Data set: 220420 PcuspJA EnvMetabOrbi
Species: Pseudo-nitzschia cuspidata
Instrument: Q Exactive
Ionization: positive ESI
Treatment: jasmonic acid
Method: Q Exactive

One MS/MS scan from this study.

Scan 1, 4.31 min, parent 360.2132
+++ >20% | 86.0966 [C5H12N+], 116.0708 [C5H10NO2+], 146.1178 [C7H16NO2+], 155.0817 [C7H11N2O2+], 169.0974 [C8H13N2O2+ (loss of C8H17NO4)], 187.1080 [C8H15N2O3+ (loss of C8H15NO3)], 197.0923 [C9H13N2O3+ (loss of C7H17NO3)], 215.1031 [C9H15N2O4+ (loss of C7H15NO2)]
++ 5-20% | 84.0446 [C4H6NO+], 98.0602 [C5H8NO+], 110.0602 [C6H8NO+], 127.0868 [C6H11N2O+], 142.0864 [C7H12NO2+], 271.1650 [C13H23N2O4+ (loss of C3H7NO2)], 342.2026 [C16H28N3O5+ (loss of H2O)], 360.2171 [C16H30N3O6+ (precursor)]
+ <5% | 138.0554, 183.0772, 211.1444, 217.1552, 247.0972, 279.1229, 325.1281
Result: Likely formula C16H29N3O6 ([M+H]+, ion C16H30N3O6+). Class: Polypeptides.
